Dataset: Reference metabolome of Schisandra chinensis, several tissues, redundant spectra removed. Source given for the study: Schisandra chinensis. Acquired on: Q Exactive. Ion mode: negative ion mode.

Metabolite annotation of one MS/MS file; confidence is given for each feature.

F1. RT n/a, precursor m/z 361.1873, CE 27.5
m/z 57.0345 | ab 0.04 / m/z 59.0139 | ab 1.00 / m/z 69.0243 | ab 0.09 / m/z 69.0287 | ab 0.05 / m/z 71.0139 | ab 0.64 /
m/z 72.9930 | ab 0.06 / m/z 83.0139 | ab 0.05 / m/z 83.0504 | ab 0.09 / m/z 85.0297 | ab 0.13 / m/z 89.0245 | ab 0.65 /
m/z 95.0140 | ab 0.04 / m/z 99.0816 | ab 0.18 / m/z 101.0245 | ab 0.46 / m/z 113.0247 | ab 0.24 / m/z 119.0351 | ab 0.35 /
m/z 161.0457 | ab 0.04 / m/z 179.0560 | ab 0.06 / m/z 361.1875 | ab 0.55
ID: C17H29O8-; most likely C17H30O8 as [M-H]-. No structure assigned.
Annotated peaks: m/z 57.0345 C3H5O-; m/z 59.0139 C2H3O2-; m/z 71.0139 C3H3O2-; m/z 72.9930 C2HO3-; m/z 83.0139 C4H3O2-; m/z 83.0504 C5H7O-; m/z 85.0297 C4H5O2-; m/z 89.0245 C3H5O3-; m/z 95.0140 C5H3O2-; m/z 99.0816 C6H11O-; m/z 101.0245 C4H5O3-; m/z 113.0247 C5H5O3-; m/z 119.0351 C4H7O4-; m/z 161.0457 C6H9O5-; m/z 179.0560 C6H11O6-; m/z 361.1875 C17H29O8- (precursor)

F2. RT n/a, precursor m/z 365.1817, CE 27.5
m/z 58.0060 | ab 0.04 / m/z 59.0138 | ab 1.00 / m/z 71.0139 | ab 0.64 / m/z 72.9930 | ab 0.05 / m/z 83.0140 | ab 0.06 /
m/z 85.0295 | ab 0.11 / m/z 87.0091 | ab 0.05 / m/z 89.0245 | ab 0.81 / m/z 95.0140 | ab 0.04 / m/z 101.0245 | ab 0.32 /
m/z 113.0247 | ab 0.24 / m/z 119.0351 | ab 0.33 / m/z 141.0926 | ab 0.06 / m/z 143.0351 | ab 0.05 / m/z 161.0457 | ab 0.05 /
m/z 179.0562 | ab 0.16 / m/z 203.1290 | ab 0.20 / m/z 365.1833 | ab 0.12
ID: Ion formula C16H29O9-; adduct and structure open. Class: Fatty Acyls.
Annotated peaks: m/z 59.0138 C2H3O2-; m/z 71.0139 C3H3O2-; m/z 72.9930 C2HO3-; m/z 83.0140 C4H3O2-; m/z 85.0295 C4H5O2-; m/z 87.0091 C3H3O3-; m/z 89.0245 C3H5O3-; m/z 95.0140 C5H3O2-; m/z 101.0245 C4H5O3-; m/z 113.0247 C5H5O3-; m/z 119.0351 C4H7O4-; m/z 141.0926 C8H13O2-; m/z 143.0351 C6H7O4-; m/z 161.0457 C6H9O5-; m/z 179.0562 C6H11O6-; m/z 203.1290 C10H19O4-; m/z 365.1833 C16H29O9- (precursor)

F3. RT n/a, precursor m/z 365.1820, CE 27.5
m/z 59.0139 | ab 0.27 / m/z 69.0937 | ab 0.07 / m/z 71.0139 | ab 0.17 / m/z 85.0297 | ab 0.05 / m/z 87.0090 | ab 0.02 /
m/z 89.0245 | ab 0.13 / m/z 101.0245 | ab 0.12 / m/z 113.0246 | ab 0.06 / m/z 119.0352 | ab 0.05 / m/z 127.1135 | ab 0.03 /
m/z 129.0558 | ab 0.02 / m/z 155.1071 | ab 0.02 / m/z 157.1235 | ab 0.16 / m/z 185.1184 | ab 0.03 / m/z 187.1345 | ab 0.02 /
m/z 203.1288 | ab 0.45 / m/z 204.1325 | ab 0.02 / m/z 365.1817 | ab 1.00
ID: Ion formula C16H29O9-; adduct and structure open.
Annotated peaks: m/z 59.0139 C2H3O2-; m/z 71.0139 C3H3O2-; m/z 85.0297 C4H5O2-; m/z 87.0090 C3H3O3-; m/z 89.0245 C3H5O3-; m/z 101.0245 C4H5O3-; m/z 113.0246 C5H5O3-; m/z 119.0352 C4H7O4-; m/z 127.1135 C8H15O-; m/z 129.0558 C6H9O3-; m/z 155.1071 C9H15O2-; m/z 157.1235 C9H17O2-; m/z 185.1184 C10H17O3-; m/z 187.1345 C10H19O3-; m/z 203.1288 C10H19O4-; m/z 365.1817 C16H29O9- (precursor)

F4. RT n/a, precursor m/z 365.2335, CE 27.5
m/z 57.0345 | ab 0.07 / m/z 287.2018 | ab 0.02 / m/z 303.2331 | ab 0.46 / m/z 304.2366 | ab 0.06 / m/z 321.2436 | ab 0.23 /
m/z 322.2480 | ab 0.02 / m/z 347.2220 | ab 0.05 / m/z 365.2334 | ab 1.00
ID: C21H33O5-; most likely C21H34O5 as [M-H]-. No structure assigned.
Annotated peaks: m/z 57.0345 C3H5O-; m/z 287.2018 C19H27O2- loss of C2H6O3; m/z 303.2331 C20H31O2- loss of CH2O3; m/z 321.2436 C20H33O3- loss of CO2; m/z 365.2334 C21H33O5- (precursor)
Structure candidates for C21H34O5 [M-H]-, most likely first: 17% CC1(CCC(=O)O)C(CC(=O)O)CCC2C1CCC1(C)C2CCC1(C)O; 83% none of these

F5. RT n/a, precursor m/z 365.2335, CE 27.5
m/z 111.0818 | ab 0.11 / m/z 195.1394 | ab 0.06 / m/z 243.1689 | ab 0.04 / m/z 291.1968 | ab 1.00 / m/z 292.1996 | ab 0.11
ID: Ion formula C21H33O5-; adduct and structure open. Class: Fatty Acyls.
Annotated peaks: m/z 111.0818 C7H11O-; m/z 195.1394 C12H19O2-; m/z 291.1968 C18H27O3- loss of C3H6O2

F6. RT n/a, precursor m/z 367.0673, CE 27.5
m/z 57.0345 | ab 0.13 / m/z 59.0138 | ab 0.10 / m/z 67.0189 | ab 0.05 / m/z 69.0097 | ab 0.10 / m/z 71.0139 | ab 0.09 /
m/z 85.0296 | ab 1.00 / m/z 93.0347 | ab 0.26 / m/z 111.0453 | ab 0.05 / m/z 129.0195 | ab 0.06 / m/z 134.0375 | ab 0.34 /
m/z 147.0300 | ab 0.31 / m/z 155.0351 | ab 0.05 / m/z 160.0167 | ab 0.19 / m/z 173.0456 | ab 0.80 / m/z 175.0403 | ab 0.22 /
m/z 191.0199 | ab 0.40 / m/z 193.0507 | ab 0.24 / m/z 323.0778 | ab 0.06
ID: Ion formula C16H15O10-; adduct and structure open.
Annotated peaks: m/z 57.0345 C3H5O-; m/z 59.0138 C2H3O2-; m/z 67.0189 C4H3O-; m/z 71.0139 C3H3O2-; m/z 85.0296 C4H5O2-; m/z 93.0347 C6H5O-; m/z 111.0453 C6H7O2-; m/z 129.0195 C5H5O4-; m/z 134.0375 C8H6O2-•; m/z 147.0300 C5H7O5-; m/z 155.0351 C7H7O4-; m/z 173.0456 C7H9O5-; m/z 175.0403 C10H7O3-; m/z 191.0199 C6H7O7-; m/z 193.0507 C10H9O4-; m/z 323.0778 C15H15O8- loss of CO2

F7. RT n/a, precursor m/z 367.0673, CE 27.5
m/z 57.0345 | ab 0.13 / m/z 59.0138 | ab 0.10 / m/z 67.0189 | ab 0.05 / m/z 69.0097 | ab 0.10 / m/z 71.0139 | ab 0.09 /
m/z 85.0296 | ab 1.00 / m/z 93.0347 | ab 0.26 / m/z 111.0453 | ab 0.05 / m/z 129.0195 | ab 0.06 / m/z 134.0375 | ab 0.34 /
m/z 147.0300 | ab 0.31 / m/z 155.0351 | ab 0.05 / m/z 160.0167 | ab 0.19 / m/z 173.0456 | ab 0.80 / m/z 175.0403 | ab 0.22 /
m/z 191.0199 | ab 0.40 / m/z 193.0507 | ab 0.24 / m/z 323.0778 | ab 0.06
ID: Ion formula C16H15O10-; adduct and structure open.
Annotated peaks: m/z 57.0345 C3H5O-; m/z 59.0138 C2H3O2-; m/z 67.0189 C4H3O-; m/z 71.0139 C3H3O2-; m/z 85.0296 C4H5O2-; m/z 93.0347 C6H5O-; m/z 111.0453 C6H7O2-; m/z 129.0195 C5H5O4-; m/z 134.0375 C8H6O2-•; m/z 147.0300 C5H7O5-; m/z 155.0351 C7H7O4-; m/z 173.0456 C7H9O5-; m/z 175.0403 C10H7O3-; m/z 191.0199 C6H7O7-; m/z 193.0507 C10H9O4-; m/z 323.0778 C15H15O8- loss of CO2

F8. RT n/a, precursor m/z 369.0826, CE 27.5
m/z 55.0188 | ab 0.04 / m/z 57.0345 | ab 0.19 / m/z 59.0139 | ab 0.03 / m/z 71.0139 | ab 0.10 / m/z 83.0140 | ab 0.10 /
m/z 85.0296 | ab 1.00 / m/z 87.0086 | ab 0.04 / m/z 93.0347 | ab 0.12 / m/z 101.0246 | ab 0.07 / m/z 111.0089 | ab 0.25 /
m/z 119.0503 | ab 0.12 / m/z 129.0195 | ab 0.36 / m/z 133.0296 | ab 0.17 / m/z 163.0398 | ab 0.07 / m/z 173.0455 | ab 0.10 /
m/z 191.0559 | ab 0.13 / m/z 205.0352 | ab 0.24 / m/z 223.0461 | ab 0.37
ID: C16H17O10-; most likely C16H18O10 as [M-H]-. No structure assigned.
Annotated peaks: m/z 55.0188 C3H3O-; m/z 57.0345 C3H5O-; m/z 71.0139 C3H3O2-; m/z 83.0140 C4H3O2-; m/z 85.0296 C4H5O2-; m/z 87.0086 C3H3O3-; m/z 93.0347 C6H5O-; m/z 101.0246 C4H5O3-; m/z 111.0089 C5H3O3-; m/z 119.0503 C8H7O-; m/z 129.0195 C5H5O4-; m/z 133.0296 C8H5O2-; m/z 163.0398 C9H7O3-; m/z 173.0455 C7H9O5-; m/z 191.0559 C7H11O6-; m/z 205.0352 C7H9O7-; m/z 223.0461 C7H11O8-
Structure candidates for C16H18O10 [M-H]-, most likely first: 9% COC(C(O)C(=O)O)C(O)C(OC(=O)C=Cc1ccc(O)cc1)C(=O)O (in silico); 4% COC(C(OC(=O)C=Cc1ccc(O)cc1)C(=O)O)C(O)C(O)C(=O)O (in silico); 87% none of these

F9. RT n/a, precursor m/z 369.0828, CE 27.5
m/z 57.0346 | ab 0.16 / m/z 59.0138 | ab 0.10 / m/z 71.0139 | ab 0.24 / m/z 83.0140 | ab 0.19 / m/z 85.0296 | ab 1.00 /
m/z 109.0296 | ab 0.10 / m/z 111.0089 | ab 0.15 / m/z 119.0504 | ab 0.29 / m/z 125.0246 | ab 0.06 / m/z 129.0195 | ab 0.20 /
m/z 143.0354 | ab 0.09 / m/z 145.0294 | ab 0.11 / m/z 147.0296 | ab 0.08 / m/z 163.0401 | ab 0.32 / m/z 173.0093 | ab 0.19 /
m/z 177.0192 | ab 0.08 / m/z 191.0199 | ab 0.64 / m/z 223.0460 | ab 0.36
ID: C16H17O10-; most likely C16H18O10 as [M-H]-. No structure assigned.
Annotated peaks: m/z 57.0346 C3H5O-; m/z 59.0138 C2H3O2-; m/z 71.0139 C3H3O2-; m/z 83.0140 C4H3O2-; m/z 85.0296 C4H5O2-; m/z 109.0296 C6H5O2-; m/z 111.0089 C5H3O3-; m/z 119.0504 C8H7O-; m/z 125.0246 C6H5O3-; m/z 129.0195 C5H5O4-; m/z 143.0354 C6H7O4-; m/z 145.0294 C9H5O2-; m/z 147.0296 C5H7O5-; m/z 163.0401 C9H7O3-; m/z 173.0093 C6H5O6-; m/z 177.0192 C9H5O4-; m/z 191.0199 C6H7O7-; m/z 223.0460 C7H11O8-

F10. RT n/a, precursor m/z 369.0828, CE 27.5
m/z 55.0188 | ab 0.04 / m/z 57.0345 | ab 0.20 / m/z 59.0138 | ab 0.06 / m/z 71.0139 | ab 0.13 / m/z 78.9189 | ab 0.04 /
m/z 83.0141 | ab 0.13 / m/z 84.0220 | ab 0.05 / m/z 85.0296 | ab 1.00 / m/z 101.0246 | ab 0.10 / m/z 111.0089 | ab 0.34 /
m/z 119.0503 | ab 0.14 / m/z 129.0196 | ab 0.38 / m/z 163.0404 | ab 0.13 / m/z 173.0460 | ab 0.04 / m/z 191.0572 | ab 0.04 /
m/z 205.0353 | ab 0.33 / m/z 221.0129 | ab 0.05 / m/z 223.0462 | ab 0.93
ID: C16H17O10-; most likely C16H18O10 as [M-H]-. No structure assigned.
Annotated peaks: m/z 55.0188 C3H3O-; m/z 57.0345 C3H5O-; m/z 59.0138 C2H3O2-; m/z 71.0139 C3H3O2-; m/z 83.0141 C4H3O2-; m/z 85.0296 C4H5O2-; m/z 101.0246 C4H5O3-; m/z 111.0089 C5H3O3-; m/z 119.0503 C8H7O-; m/z 129.0196 C5H5O4-; m/z 163.0404 C9H7O3-; m/z 173.0460 C7H9O5-; m/z 205.0353 C7H9O7-; m/z 223.0462 C7H11O8-
Structure candidates for C16H18O10 [M-H]-, most likely first: 9% COC(C(O)C(=O)O)C(O)C(OC(=O)C=Cc1ccc(O)cc1)C(=O)O (in silico); 4% COC(C(OC(=O)C=Cc1ccc(O)cc1)C(=O)O)C(O)C(O)C(=O)O (in silico); 87% none of these

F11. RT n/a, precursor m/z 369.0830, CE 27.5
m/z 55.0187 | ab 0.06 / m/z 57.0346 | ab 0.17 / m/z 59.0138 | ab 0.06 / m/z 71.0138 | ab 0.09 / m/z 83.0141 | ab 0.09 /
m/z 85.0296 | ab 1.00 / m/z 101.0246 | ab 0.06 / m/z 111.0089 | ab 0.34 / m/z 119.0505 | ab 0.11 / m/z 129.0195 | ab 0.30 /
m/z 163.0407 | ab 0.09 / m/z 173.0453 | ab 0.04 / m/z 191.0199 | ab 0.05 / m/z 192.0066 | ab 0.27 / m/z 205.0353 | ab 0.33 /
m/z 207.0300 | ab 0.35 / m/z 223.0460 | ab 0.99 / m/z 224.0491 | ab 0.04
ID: C16H17O10-; most likely C16H18O10 as [M-H]-. No structure assigned.
Annotated peaks: m/z 55.0187 C3H3O-; m/z 57.0346 C3H5O-; m/z 59.0138 C2H3O2-; m/z 71.0138 C3H3O2-; m/z 83.0141 C4H3O2-; m/z 85.0296 C4H5O2-; m/z 101.0246 C4H5O3-; m/z 111.0089 C5H3O3-; m/z 119.0505 C8H7O-; m/z 129.0195 C5H5O4-; m/z 163.0407 C9H7O3-; m/z 173.0453 C7H9O5-; m/z 191.0199 C6H7O7-; m/z 205.0353 C7H9O7-; m/z 207.0300 C10H7O5-; m/z 223.0460 C7H11O8-
Structure candidates for C16H18O10 [M-H]-, most likely first: 9% COC(C(O)C(=O)O)C(O)C(OC(=O)C=Cc1ccc(O)cc1)C(=O)O (in silico); 4% COC(C(OC(=O)C=Cc1ccc(O)cc1)C(=O)O)C(O)C(O)C(=O)O (in silico); 87% none of these

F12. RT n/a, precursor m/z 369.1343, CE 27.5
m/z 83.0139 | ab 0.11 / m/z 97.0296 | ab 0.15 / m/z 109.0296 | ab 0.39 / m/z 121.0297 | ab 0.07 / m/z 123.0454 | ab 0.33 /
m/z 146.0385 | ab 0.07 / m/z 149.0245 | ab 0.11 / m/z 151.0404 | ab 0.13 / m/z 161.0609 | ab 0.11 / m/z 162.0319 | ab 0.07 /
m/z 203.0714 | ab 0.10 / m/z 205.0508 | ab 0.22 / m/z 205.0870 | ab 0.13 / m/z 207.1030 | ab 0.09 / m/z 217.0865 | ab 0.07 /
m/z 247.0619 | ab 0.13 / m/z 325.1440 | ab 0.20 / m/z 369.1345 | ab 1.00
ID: Ion formula C21H21O6-; adduct and structure open. Class: Flavonoids.
Annotated peaks: m/z 83.0139 C4H3O2-; m/z 97.0296 C5H5O2-; m/z 109.0296 C6H5O2-; m/z 121.0297 C7H5O2-; m/z 123.0454 C7H7O2-; m/z 146.0385 C9H6O2-•; m/z 149.0245 C8H5O3-; m/z 151.0404 C8H7O3-; m/z 161.0609 C10H9O2-; m/z 162.0319 C9H6O3-•; m/z 203.0714 C12H11O3-; m/z 205.0508 C11H9O4-; m/z 205.0870 C12H13O3-; m/z 207.1030 C12H15O3-; m/z 217.0865 C13H13O3-; m/z 247.0619 C13H11O5-; m/z 369.1345 C21H21O6- (precursor)

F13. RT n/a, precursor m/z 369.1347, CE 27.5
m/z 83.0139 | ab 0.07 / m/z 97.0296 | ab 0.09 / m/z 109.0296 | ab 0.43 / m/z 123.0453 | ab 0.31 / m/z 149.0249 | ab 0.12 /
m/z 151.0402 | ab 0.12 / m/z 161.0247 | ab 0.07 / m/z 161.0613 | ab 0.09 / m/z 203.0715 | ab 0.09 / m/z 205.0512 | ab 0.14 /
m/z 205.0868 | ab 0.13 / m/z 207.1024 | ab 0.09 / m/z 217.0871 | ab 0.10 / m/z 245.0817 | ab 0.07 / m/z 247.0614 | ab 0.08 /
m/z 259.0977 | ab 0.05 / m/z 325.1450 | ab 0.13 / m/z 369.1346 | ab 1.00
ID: Ion formula C21H21O6-; adduct and structure open. Class: Flavonoids.
Annotated peaks: m/z 83.0139 C4H3O2-; m/z 97.0296 C5H5O2-; m/z 109.0296 C6H5O2-; m/z 123.0453 C7H7O2-; m/z 149.0249 C8H5O3-; m/z 151.0402 C8H7O3-; m/z 161.0247 C9H5O3-; m/z 161.0613 C10H9O2-; m/z 203.0715 C12H11O3-; m/z 205.0512 C11H9O4-; m/z 205.0868 C12H13O3-; m/z 207.1024 C12H15O3-; m/z 217.0871 C13H13O3-; m/z 245.0817 C14H13O4-; m/z 247.0614 C13H11O5-; m/z 259.0977 C15H15O4-; m/z 325.1450 C20H21O4- loss of CO2; m/z 369.1346 C21H21O6- (precursor)

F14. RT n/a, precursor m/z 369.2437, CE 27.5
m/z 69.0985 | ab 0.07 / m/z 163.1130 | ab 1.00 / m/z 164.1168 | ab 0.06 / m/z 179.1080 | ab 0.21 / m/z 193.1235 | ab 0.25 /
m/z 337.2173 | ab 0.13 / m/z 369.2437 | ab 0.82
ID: Ion formula C24H33O3-; adduct and structure open. Class: Benzene and substituted derivatives.
Annotated peaks: m/z 163.1130 C11H15O-; m/z 179.1080 C11H15O2-; m/z 193.1235 C12H17O2-; m/z 337.2173 C23H29O2- loss of CH4O; m/z 369.2437 C24H33O3- (precursor)

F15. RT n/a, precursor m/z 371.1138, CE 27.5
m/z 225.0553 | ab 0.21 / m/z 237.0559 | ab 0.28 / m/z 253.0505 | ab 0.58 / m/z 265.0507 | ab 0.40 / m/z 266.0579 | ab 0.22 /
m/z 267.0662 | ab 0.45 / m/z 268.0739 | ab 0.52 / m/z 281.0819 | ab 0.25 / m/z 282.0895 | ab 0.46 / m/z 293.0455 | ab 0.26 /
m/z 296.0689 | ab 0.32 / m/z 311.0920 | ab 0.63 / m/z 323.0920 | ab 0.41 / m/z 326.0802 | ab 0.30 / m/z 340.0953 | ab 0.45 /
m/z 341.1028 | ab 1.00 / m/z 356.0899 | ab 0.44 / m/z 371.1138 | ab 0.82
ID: Ion formula C20H19O7-; adduct and structure open.
Annotated peaks: m/z 225.0553 C14H9O3-; m/z 237.0559 C15H9O3-; m/z 253.0505 C15H9O4-; m/z 265.0507 C16H9O4-; m/z 267.0662 C16H11O4-; m/z 268.0739 C16H12O4-•; m/z 281.0819 C17H13O4- loss of C3H6O3; m/z 282.0895 C17H14O4-•; m/z 293.0455 C17H9O5- loss of C3H10O2; m/z 296.0689 C17H12O5-•; m/z 311.0920 C18H15O5- loss of C2H4O2; m/z 326.0802 C18H14O6-•; m/z 340.0953 C19H16O6-•; m/z 341.1028 C19H17O6- loss of CH2O; m/z 356.0899 C19H16O7-•; m/z 371.1138 C20H19O7- (precursor)

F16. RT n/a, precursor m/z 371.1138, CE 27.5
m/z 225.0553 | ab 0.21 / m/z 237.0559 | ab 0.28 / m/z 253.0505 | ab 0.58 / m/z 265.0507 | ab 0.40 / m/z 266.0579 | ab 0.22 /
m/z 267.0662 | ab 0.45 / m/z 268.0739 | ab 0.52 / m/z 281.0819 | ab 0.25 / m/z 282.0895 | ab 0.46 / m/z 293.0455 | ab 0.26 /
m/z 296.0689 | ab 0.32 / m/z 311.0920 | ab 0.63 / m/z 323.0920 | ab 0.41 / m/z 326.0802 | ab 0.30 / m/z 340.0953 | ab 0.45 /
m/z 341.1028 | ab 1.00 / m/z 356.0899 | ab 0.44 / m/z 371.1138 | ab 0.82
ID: Ion formula C20H19O7-; adduct and structure open.
Annotated peaks: m/z 225.0553 C14H9O3-; m/z 237.0559 C15H9O3-; m/z 253.0505 C15H9O4-; m/z 265.0507 C16H9O4-; m/z 267.0662 C16H11O4-; m/z 268.0739 C16H12O4-•; m/z 281.0819 C17H13O4- loss of C3H6O3; m/z 282.0895 C17H14O4-•; m/z 293.0455 C17H9O5- loss of C3H10O2; m/z 296.0689 C17H12O5-•; m/z 311.0920 C18H15O5- loss of C2H4O2; m/z 326.0802 C18H14O6-•; m/z 340.0953 C19H16O6-•; m/z 341.1028 C19H17O6- loss of CH2O; m/z 356.0899 C19H16O7-•; m/z 371.1138 C20H19O7- (precursor)

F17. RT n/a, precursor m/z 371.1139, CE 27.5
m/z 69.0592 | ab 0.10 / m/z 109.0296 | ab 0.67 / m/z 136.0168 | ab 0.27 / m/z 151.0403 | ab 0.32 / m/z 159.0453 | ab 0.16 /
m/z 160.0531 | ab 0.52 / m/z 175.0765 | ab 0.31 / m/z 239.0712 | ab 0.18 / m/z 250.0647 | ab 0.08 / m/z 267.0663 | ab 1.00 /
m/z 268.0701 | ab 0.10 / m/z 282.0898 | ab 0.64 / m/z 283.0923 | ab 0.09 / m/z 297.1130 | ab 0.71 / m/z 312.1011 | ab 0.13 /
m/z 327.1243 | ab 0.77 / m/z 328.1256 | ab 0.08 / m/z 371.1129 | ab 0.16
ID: C20H19O7-; most likely C20H20O7 as [M-H]-. No structure assigned.
Annotated peaks: m/z 109.0296 C6H5O2-; m/z 136.0168 C7H4O3-•; m/z 151.0403 C8H7O3-; m/z 159.0453 C10H7O2-; m/z 160.0531 C10H8O2-•; m/z 175.0765 C11H11O2-; m/z 239.0712 C15H11O3-; m/z 267.0663 C16H11O4-; m/z 282.0898 C17H14O4-•; m/z 297.1130 C18H17O4- loss of C2H2O3; m/z 312.1011 C18H16O5-•; m/z 327.1243 C19H19O5- loss of CO2; m/z 371.1129 C20H19O7- (precursor)
Structure candidates for C20H20O7 [M-H]-, most likely first: 43% COc1cc(C2OC(=O)C3C(c4ccc(O)c(OC)c4)OCC23)ccc1O; 8% COc1cc(C2OC(c3ccc(O)c(OC)c3)C3C(=O)OCC23)ccc1O; 3% COc1cc(C=C2C(=O)OC(c3ccc(O)c(OC)c3)C2CO)ccc1O; 46% none of these

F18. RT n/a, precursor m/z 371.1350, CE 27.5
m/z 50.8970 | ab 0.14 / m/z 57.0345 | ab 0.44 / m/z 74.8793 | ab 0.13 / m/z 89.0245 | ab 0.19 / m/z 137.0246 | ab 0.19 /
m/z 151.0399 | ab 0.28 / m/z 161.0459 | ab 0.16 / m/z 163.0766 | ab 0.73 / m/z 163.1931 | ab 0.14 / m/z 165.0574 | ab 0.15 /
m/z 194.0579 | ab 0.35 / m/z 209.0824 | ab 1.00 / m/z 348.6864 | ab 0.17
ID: C17H23O9-; most likely C17H24O9 as [M-H]-. No structure assigned. Class: Organooxygen compounds.
Annotated peaks: m/z 57.0345 C3H5O-; m/z 89.0245 C3H5O3-; m/z 137.0246 C7H5O3-; m/z 151.0399 C8H7O3-; m/z 161.0459 C6H9O5-; m/z 163.0766 C10H11O2-; m/z 194.0579 C10H10O4-•; m/z 209.0824 C11H13O4-
Structure candidates for C17H24O9 [M-H]-, most likely first: 10% Syringin, COc1cc(C=CCO)cc(OC)c1OC1OC(CO)C(O)C(O)C1O; 5% C=CC(O)c1cc(OC)c(OC2OC(CO)C(O)C(O)C2O)c(OC)c1; 5% COc1cc(CCC(C)=O)cc(O)c1OC1OC(CO)C(O)C(O)C1O (in silico); 80% none of these

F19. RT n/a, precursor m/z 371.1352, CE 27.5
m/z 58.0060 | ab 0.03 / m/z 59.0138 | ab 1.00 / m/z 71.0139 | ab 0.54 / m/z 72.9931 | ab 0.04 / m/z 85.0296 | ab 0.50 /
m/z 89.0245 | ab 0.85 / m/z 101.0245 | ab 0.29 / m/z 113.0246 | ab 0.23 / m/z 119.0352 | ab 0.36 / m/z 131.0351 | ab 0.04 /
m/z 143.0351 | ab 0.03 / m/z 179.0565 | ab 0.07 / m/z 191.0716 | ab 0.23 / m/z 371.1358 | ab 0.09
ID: C17H23O9-; most likely C17H24O9 as [M-H]-. No structure assigned.
Annotated peaks: m/z 59.0138 C2H3O2-; m/z 71.0139 C3H3O2-; m/z 85.0296 C4H5O2-; m/z 89.0245 C3H5O3-; m/z 101.0245 C4H5O3-; m/z 113.0246 C5H5O3-; m/z 119.0352 C4H7O4-; m/z 179.0565 C6H11O6-; m/z 191.0716 C11H11O3-; m/z 371.1358 C17H23O9- (precursor)

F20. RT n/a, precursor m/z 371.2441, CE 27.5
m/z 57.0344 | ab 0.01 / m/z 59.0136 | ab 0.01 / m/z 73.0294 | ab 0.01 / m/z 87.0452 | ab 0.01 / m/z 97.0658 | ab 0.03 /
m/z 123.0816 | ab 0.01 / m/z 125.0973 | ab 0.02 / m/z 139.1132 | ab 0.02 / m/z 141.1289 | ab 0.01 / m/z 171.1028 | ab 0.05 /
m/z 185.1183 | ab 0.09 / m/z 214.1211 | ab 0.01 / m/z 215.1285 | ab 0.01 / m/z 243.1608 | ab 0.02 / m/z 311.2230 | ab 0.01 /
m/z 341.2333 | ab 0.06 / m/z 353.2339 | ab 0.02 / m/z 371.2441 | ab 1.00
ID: Ion formula C20H35O6-; adduct and structure open.
Annotated peaks: m/z 57.0344 C3H5O-; m/z 59.0136 C2H3O2-; m/z 73.0294 C3H5O2-; m/z 87.0452 C4H7O2-; m/z 97.0658 C6H9O-; m/z 123.0816 C8H11O-; m/z 125.0973 C8H13O-; m/z 139.1132 C9H15O-; m/z 141.1289 C9H17O-; m/z 171.1028 C9H15O3-; m/z 185.1183 C10H17O3-; m/z 215.1285 C11H19O4-; m/z 243.1608 C13H23O4-; m/z 311.2230 C18H31O4- loss of C2H4O2; m/z 341.2333 C19H33O5- loss of CH2O; m/z 353.2339 C20H33O5- loss of H2O; m/z 371.2441 C20H35O6- (precursor)

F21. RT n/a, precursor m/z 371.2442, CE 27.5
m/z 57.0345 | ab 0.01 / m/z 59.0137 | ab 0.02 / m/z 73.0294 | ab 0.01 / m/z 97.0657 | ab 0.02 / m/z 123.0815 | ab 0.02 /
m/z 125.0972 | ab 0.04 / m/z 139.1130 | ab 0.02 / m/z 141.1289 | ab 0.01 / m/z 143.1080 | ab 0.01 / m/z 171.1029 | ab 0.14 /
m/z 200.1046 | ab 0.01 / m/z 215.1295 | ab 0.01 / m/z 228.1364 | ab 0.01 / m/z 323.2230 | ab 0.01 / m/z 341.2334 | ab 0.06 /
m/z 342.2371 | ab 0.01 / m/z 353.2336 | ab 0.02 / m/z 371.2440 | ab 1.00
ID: C20H35O6-; most likely C20H36O6 as [M-H]-. No structure assigned.
Annotated peaks: m/z 57.0345 C3H5O-; m/z 59.0137 C2H3O2-; m/z 73.0294 C3H5O2-; m/z 97.0657 C6H9O-; m/z 123.0815 C8H11O-; m/z 125.0972 C8H13O-; m/z 139.1130 C9H15O-; m/z 141.1289 C9H17O-; m/z 143.1080 C8H15O2-; m/z 171.1029 C9H15O3-; m/z 215.1295 C11H19O4-; m/z 323.2230 C19H31O4- loss of CH4O2; m/z 341.2334 C19H33O5- loss of CH2O; m/z 353.2336 C20H33O5- loss of H2O; m/z 371.2440 C20H35O6- (precursor)

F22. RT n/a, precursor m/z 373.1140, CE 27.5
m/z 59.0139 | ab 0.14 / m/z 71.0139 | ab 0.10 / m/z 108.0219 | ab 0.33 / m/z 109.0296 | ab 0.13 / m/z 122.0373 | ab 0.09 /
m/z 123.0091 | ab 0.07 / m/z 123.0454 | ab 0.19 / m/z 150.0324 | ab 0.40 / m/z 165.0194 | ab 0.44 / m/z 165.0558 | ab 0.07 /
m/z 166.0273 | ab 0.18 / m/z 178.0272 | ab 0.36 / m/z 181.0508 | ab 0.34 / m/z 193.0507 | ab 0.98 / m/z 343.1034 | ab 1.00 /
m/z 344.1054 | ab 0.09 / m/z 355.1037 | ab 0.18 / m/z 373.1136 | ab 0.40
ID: C16H21O10-; most likely C16H22O10 as [M-H]-. No structure assigned.
Annotated peaks: m/z 59.0139 C2H3O2-; m/z 71.0139 C3H3O2-; m/z 108.0219 C6H4O2-•; m/z 109.0296 C6H5O2-; m/z 123.0454 C7H7O2-; m/z 150.0324 C8H6O3-•; m/z 165.0194 C8H5O4-; m/z 165.0558 C9H9O3-; m/z 166.0273 C8H6O4-•; m/z 178.0272 C9H6O4-•; m/z 181.0508 C9H9O4-; m/z 193.0507 C10H9O4-; m/z 343.1034 C15H19O9- loss of CH2O; m/z 355.1037 C16H19O9- loss of H2O; m/z 373.1136 C16H21O10- (precursor)
Structure candidates for C16H22O10 [M-H]-, most likely first: 18% COc1cc(C(=O)C(CO)OC2OC(CO)C(O)C(O)C2O)ccc1O (in silico); 82% none of these

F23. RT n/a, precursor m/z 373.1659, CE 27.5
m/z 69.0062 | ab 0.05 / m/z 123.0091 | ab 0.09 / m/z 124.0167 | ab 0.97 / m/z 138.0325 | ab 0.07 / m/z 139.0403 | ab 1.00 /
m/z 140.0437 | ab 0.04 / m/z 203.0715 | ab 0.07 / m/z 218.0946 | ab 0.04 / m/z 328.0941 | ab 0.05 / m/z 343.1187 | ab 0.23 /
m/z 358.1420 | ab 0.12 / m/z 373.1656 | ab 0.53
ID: C21H25O6-; most likely C21H26O6 as [M-H]-. No structure assigned.
Annotated peaks: m/z 124.0167 C6H4O3-•; m/z 139.0403 C7H7O3-; m/z 203.0715 C12H11O3-; m/z 343.1187 C19H19O6- loss of C2H6; m/z 358.1420 C20H22O6-•; m/z 373.1656 C21H25O6- (precursor)

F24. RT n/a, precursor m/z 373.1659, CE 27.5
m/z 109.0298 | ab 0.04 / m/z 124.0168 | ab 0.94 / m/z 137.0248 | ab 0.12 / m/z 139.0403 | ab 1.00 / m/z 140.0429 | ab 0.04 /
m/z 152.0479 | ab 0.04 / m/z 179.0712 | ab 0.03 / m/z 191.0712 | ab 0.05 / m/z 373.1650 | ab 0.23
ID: C21H25O6-; most likely C21H26O6 as [M-H]-. No structure assigned.
Annotated peaks: m/z 124.0168 C6H4O3-•; m/z 137.0248 C7H5O3-; m/z 139.0403 C7H7O3-; m/z 191.0712 C11H11O3-; m/z 373.1650 C21H25O6- (precursor)

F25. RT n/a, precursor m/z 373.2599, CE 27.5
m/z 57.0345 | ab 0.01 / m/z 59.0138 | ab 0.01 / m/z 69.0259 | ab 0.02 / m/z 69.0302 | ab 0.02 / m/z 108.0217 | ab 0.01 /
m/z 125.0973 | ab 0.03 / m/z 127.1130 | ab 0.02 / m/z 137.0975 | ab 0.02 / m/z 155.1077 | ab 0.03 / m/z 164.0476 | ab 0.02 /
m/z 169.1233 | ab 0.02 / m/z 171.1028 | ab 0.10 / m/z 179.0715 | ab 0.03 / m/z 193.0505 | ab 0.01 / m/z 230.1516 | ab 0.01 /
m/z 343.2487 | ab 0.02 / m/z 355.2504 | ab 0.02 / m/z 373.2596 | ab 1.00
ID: C20H37O6-; most likely C20H38O6 as [M-H]-. No structure assigned.
Annotated peaks: m/z 57.0345 C3H5O-; m/z 59.0138 C2H3O2-; m/z 108.0217 C6H4O2-•; m/z 125.0973 C8H13O-; m/z 127.1130 C8H15O-; m/z 137.0975 C9H13O-; m/z 155.1077 C9H15O2-; m/z 164.0476 C9H8O3-•; m/z 169.1233 C10H17O2-; m/z 171.1028 C9H15O3-; m/z 179.0715 C10H11O3-; m/z 343.2487 C19H35O5- loss of CH2O; m/z 355.2504 C20H35O5- loss of H2O; m/z 373.2596 C20H37O6- (precursor)

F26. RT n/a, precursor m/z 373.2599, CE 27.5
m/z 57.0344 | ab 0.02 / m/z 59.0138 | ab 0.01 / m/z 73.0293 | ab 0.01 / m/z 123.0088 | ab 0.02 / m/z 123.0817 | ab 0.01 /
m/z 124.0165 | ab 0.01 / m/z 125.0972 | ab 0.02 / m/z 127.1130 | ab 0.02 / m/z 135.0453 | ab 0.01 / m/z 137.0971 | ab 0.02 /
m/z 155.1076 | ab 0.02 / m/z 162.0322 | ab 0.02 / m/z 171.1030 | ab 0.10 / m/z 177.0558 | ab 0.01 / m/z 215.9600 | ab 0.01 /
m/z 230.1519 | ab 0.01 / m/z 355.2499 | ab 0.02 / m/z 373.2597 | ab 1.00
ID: C20H37O6-; most likely C20H38O6 as [M-H]-. No structure assigned.
Annotated peaks: m/z 57.0344 C3H5O-; m/z 59.0138 C2H3O2-; m/z 73.0293 C3H5O2-; m/z 123.0817 C8H11O-; m/z 124.0165 C6H4O3-•; m/z 125.0972 C8H13O-; m/z 127.1130 C8H15O-; m/z 135.0453 C8H7O2-; m/z 137.0971 C9H13O-; m/z 155.1076 C9H15O2-; m/z 171.1030 C9H15O3-; m/z 177.0558 C10H9O3-; m/z 355.2499 C20H35O5- loss of H2O; m/z 373.2597 C20H37O6- (precursor)

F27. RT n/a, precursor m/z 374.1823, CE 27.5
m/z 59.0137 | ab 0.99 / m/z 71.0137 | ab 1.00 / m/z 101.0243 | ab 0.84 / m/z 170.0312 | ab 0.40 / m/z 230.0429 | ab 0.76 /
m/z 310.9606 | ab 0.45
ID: Ion formula C17H28NO8-; adduct and structure open.
Annotated peaks: m/z 59.0137 C2H3O2-; m/z 71.0137 C3H3O2-; m/z 101.0243 C4H5O3-; m/z 170.0312 C3H8NO7-; m/z 230.0429 C9H10O7-•
Structure candidates for C17H29NO8 [M-H]-, most likely first: 12% CCCCC(CC)C(=O)NC1C(O)C=C(C(=O)O)OC1C(O)C(O)CO; 88% none of these

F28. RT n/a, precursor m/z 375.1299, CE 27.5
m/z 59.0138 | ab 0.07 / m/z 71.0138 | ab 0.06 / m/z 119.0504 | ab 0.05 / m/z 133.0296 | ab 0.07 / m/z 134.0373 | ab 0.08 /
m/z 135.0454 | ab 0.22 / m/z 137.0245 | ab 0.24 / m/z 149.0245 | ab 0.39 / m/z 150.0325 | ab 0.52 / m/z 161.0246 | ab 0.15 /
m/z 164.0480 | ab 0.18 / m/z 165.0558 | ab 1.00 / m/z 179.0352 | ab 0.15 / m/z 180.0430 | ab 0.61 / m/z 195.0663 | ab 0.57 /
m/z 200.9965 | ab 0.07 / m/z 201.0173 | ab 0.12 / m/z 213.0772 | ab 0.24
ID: C16H23O10-; most likely C16H24O10 as [M-H]-. No structure assigned. Class: Organooxygen compounds.
Annotated peaks: m/z 59.0138 C2H3O2-; m/z 71.0138 C3H3O2-; m/z 119.0504 C8H7O-; m/z 133.0296 C8H5O2-; m/z 135.0454 C8H7O2-; m/z 137.0245 C7H5O3-; m/z 149.0245 C8H5O3-; m/z 150.0325 C8H6O3-•; m/z 161.0246 C9H5O3-; m/z 164.0480 C9H8O3-•; m/z 165.0558 C9H9O3-; m/z 179.0352 C9H7O4-; m/z 180.0430 C9H8O4-•; m/z 195.0663 C10H11O4-; m/z 213.0772 C10H13O5-
Structure candidates for C16H24O10 [M-H]-, most likely first: 19% Guaiacylglycerol 2-glucoside, COc1cc(C(O)C(CO)OC2OC(CO)C(O)C(O)C2O)ccc1O; 5% COc1cc(C(CO)C(O)OC2OC(CO)C(O)C(O)C2O)ccc1O; 4% COc1cc(C(O)C(O)CO)ccc1OC1OC(CO)C(O)C(O)C1O; 72% none of these

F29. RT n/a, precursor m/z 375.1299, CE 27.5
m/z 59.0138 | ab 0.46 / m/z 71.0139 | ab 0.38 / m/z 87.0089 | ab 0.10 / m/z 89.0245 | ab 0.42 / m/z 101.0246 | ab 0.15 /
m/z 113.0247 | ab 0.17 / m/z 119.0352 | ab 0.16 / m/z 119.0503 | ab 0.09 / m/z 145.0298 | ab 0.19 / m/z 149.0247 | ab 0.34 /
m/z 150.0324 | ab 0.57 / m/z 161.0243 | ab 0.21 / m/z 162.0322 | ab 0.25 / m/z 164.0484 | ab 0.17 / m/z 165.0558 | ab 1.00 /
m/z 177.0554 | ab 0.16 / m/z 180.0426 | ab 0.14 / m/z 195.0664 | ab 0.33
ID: C16H23O10-; most likely C16H24O10 as [M-H]-. No structure assigned. Class: Organooxygen compounds.
Annotated peaks: m/z 59.0138 C2H3O2-; m/z 71.0139 C3H3O2-; m/z 87.0089 C3H3O3-; m/z 89.0245 C3H5O3-; m/z 101.0246 C4H5O3-; m/z 113.0247 C5H5O3-; m/z 119.0352 C4H7O4-; m/z 119.0503 C8H7O-; m/z 145.0298 C9H5O2-; m/z 149.0247 C8H5O3-; m/z 150.0324 C8H6O3-•; m/z 161.0243 C9H5O3-; m/z 162.0322 C9H6O3-•; m/z 164.0484 C9H8O3-•; m/z 165.0558 C9H9O3-; m/z 177.0554 C10H9O3-; m/z 180.0426 C9H8O4-•; m/z 195.0664 C10H11O4-
Structure candidates for C16H24O10 [M-H]-, most likely first: 19% Guaiacylglycerol 2-glucoside, COc1cc(C(O)C(CO)OC2OC(CO)C(O)C(O)C2O)ccc1O; 5% COc1cc(C(CO)C(O)OC2OC(CO)C(O)C(O)C2O)ccc1O; 4% COc1cc(C(O)C(O)CO)ccc1OC1OC(CO)C(O)C(O)C1O; 72% none of these
